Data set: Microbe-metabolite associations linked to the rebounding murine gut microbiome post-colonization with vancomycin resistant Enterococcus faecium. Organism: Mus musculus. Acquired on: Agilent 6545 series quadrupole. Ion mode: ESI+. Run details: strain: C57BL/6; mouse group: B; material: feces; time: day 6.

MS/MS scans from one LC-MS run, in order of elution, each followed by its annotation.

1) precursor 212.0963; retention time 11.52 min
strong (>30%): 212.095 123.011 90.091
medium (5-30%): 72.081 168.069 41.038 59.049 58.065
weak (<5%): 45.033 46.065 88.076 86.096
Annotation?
The ion is C7H18NO4S+. (p = 1.00)

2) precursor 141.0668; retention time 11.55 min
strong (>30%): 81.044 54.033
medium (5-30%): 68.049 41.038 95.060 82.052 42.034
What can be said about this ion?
C6H9N2O2+; most likely C6H8N2O2 as [M+H]+. No structure assigned. (p = 1.00).
Chance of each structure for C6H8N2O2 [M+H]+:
  imidazole propionate, O=C(O)CCc1c[nH]cn1 (0.39)
  O=C(O)CC1C=CNC=N1 (in silico) (0.05)
  2-(1,2-dihydropyrazin-2-yl)acetic acid, O=C(O)CC1C=NC=CN1 (0.04)
  none of these (0.52)

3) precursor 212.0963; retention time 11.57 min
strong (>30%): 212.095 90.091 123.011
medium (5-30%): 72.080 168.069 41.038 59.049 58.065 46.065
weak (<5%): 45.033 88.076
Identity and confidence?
The ion is C7H18NO4S+. Class: Organic sulfonic acids and derivatives. (p = 1.00)

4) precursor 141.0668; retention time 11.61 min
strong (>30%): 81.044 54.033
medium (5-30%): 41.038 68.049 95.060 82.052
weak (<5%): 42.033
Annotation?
C6H9N2O2+; most likely C6H8N2O2 as [M+H]+. No structure assigned. (p = 1.00).
Chance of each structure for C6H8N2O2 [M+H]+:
  imidazole propionate, O=C(O)CCc1c[nH]cn1 (0.39)
  O=C(O)CC1C=CNC=N1 (in silico) (0.05)
  2-(1,2-dihydropyrazin-2-yl)acetic acid, O=C(O)CC1C=NC=CN1 (0.04)
  none of these (0.52)

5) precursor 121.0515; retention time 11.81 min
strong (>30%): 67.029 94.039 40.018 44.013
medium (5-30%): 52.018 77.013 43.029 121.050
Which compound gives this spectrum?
Level 2: Purine | C5H4N4 | [M+H]+ | c1ncc2nc[nH]c2n1

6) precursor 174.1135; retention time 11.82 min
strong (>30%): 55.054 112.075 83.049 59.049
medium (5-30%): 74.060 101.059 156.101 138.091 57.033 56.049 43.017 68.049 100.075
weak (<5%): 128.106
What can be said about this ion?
C8H16NO3+; most likely C8H15NO3 as [M+H]+. No structure assigned. (p = 0.72)

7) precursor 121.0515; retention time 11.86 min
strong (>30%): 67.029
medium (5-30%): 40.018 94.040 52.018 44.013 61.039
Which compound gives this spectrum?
Purine, C5H4N4, [M+H]+, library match (level 2). SMILES c1ncc2nc[nH]c2n1

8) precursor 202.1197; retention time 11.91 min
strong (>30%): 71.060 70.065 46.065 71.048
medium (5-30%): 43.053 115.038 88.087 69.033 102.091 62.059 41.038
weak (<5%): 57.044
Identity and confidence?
C8H16N3O3+; most likely C8H15N3O3 as [M+H]+. No structure assigned. (p = 0.96).
Chance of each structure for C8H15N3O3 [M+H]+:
  2-Oxo-5-(3,3-dimethylguanidine-1-yl)pentanoic acid, CN(C)C(N)=NCCCC(=O)C(=O)O (0.34)
  5-(3,3'-dimethylguanidino)-2-oxopentanoate, CN=C(NC)NCCCC(=O)C(=O)O (0.26)
  CN(C)NC=NCCCC(=O)C(=O)O (0.05)
  none of these (0.35)

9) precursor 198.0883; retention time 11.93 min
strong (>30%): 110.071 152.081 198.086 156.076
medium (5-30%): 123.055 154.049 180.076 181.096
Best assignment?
N-Acetylhistidine, C8H11N3O3, [M+H]+, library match (level 2). SMILES CC(=O)NC(Cc1c[nH]cn1)C(=O)O

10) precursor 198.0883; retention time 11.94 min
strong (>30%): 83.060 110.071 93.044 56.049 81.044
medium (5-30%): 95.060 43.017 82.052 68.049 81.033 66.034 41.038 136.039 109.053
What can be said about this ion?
Diagnostic: 110.071 histidine immonium. Tentative: N-Acetylhistidine (C8H11N3O3, [M+H]+), CC(=O)NC(Cc1c[nH]cn1)C(=O)O, or a close isomer.

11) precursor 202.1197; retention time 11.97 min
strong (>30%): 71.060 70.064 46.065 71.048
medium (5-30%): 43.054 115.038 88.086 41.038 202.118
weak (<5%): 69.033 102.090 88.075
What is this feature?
C8H16N3O3+; most likely C8H15N3O3 as [M+H]+. No structure assigned. (p = 0.96).
Chance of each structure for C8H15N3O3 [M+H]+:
  2-Oxo-5-(3,3-dimethylguanidine-1-yl)pentanoic acid, CN(C)C(N)=NCCCC(=O)C(=O)O (0.34)
  5-(3,3'-dimethylguanidino)-2-oxopentanoate, CN=C(NC)NCCCC(=O)C(=O)O (0.26)
  CN(C)NC=NCCCC(=O)C(=O)O (0.05)
  none of these (0.35)

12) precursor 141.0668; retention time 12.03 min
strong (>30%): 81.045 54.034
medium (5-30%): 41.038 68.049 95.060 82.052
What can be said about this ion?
C6H9N2O2+; most likely C6H8N2O2 as [M+H]+. No structure assigned. (p = 1.00).
Chance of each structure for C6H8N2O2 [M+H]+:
  imidazole propionate, O=C(O)CCc1c[nH]cn1 (0.39)
  O=C(O)CC1C=CNC=N1 (in silico) (0.05)
  2-(1,2-dihydropyrazin-2-yl)acetic acid, O=C(O)CC1C=NC=CN1 (0.04)
  none of these (0.52)

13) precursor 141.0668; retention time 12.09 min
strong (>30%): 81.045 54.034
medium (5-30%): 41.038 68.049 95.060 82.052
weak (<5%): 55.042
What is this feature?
Peaks explained: 81.045 C4H5N2+, 54.034 C3H4N+. C6H9N2O2+; most likely C6H8N2O2 as [M+H]+. No structure assigned. (p = 1.00).
Chance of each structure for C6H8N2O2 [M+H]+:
  imidazole propionate, O=C(O)CCc1c[nH]cn1 (0.39)
  O=C(O)CC1C=CNC=N1 (in silico) (0.05)
  2-(1,2-dihydropyrazin-2-yl)acetic acid, O=C(O)CC1C=NC=CN1 (0.04)
  none of these (0.52)

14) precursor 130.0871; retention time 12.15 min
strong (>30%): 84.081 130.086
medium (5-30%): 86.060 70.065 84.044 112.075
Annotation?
Fragments: 86.060 C4H8NO+, 84.081 C5H10N+. C6H12NO2+; most likely C6H11NO2 as [M+H]+. No structure assigned. (p = 0.95).
Chance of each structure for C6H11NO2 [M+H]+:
  Pipecolic acid, O=C(O)C1CCCCN1 (0.36)
  none of these (0.64)

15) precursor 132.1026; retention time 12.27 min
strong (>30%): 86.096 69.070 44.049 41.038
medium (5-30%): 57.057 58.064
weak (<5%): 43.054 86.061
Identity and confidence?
Formula C6H13NO2, ion [M+H]+. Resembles Isoleucine (CCC(C)C(N)C(=O)O) but not peak for peak; possibly an isomer. Ambiguous: Norleucine (CCCCC(N)C(=O)O) fits too.

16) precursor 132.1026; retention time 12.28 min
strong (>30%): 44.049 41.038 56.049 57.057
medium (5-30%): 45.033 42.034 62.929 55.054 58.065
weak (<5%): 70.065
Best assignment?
C6H14NO2+; most likely C6H13NO2 as [M+H]+. No structure assigned. (p = 0.98).
Chance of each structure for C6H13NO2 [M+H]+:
  Leucine, CC(C)CC(N)C(=O)O (0.40)
  Isoleucine, CCC(C)C(N)C(=O)O (0.20)
  none of these (0.40)

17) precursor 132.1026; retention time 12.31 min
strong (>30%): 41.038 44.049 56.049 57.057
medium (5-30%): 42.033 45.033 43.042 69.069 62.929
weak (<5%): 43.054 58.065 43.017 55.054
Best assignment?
Fragment formulas: 56.049 C3H6N+, 44.049 C2H6N+, 41.038 C3H5+. C6H14NO2+; most likely C6H13NO2 as [M+H]+. No structure assigned. (p = 0.99).
Chance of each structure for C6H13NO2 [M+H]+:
  Leucine, CC(C)CC(N)C(=O)O (0.40)
  Isoleucine, CCC(C)C(N)C(=O)O (0.20)
  none of these (0.40)

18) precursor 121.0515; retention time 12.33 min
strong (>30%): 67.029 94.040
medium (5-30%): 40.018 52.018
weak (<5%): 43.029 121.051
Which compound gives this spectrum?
Neutral losses: CHN (hydrogen cyanide) to 94.040. Purine, C5H4N4, [M+H]+, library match (level 2). SMILES c1ncc2nc[nH]c2n1

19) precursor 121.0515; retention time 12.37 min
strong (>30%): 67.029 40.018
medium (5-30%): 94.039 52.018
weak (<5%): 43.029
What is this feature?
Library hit: Purine; C5H4N4; [M+H]+; c1ncc2nc[nH]c2n1.

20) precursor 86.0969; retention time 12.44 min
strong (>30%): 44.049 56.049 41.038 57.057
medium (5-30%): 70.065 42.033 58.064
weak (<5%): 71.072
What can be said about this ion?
C5H12N+; most likely C5H11N as [M+H]+. No structure assigned. (p = 0.98)
